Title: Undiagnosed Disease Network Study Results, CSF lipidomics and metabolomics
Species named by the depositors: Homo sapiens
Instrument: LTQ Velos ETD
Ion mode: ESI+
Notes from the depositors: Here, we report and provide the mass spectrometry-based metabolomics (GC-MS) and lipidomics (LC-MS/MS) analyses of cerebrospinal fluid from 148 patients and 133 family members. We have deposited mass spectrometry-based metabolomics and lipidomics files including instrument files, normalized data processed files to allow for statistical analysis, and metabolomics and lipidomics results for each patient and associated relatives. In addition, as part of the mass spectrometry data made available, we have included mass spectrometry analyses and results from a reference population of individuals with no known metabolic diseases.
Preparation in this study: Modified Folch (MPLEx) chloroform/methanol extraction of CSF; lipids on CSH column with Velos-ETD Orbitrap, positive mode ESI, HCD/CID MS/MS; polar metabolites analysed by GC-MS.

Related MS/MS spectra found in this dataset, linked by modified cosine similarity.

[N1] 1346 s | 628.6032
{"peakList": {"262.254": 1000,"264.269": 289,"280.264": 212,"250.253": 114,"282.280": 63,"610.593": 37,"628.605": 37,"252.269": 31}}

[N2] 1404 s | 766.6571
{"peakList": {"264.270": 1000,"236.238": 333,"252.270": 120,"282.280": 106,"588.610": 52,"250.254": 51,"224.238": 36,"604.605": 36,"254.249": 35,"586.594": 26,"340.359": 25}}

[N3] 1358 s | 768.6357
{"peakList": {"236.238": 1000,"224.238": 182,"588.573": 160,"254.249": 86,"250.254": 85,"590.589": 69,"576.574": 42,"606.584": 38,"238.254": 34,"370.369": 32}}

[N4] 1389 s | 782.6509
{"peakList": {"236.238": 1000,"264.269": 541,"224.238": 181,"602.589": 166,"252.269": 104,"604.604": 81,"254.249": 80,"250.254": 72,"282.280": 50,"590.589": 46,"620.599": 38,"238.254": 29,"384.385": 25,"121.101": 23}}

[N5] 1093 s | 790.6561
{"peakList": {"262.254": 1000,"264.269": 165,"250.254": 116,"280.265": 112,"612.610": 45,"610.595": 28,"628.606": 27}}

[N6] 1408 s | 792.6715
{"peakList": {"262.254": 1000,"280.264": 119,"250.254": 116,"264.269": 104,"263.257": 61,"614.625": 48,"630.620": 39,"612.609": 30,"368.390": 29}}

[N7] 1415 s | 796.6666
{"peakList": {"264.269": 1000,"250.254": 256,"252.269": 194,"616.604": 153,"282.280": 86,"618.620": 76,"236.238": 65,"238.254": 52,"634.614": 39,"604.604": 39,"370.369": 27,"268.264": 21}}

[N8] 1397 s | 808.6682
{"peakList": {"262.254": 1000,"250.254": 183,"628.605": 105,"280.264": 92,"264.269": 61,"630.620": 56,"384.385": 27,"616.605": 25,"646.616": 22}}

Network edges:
N7 - N2: 30.009 (+CH2O)
N4 - N2: 15.994 (+O)
N7 - N3: 28.031 (+C2H4)
N8 - N4: 26.017 (+C2H2)
N8 - N6: 15.997 (+O)
N8 - N5: 18.012 (+H2O)
N6 - N1: 164.068 (+C6H12O5)

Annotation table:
N2: C46H88NO7+; most likely C46H89NO8 as [M+H-H2O]+. No structure assigned.
N7: Lipid: HexCer 18:1;O2/23:1 (C47H89NO8, [M+H]+).
N4: Lipid: HexCer 40:2;O2 (C46H87NO8, [M+H]+).
N3: C45H86NO8+; most likely C45H85NO8 as [M+H]+. No structure assigned.
N8: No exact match. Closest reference: HexCer 36:3;O2 ([M+H]+ 724.5722), shifted by +84.0939 (+C6H12). Formula C48H89NO8, [M+H]+. Likely change: C6H12 more (longer chain).
N6: analog of N8 with -O: C48H89NO7 as [M+H]+ (level 3).
N5: N8 -H2O, so C48H88NO7+; structure inferred from the neighbour only.
N1: Ion formula C42H78NO2+; adduct and structure open.
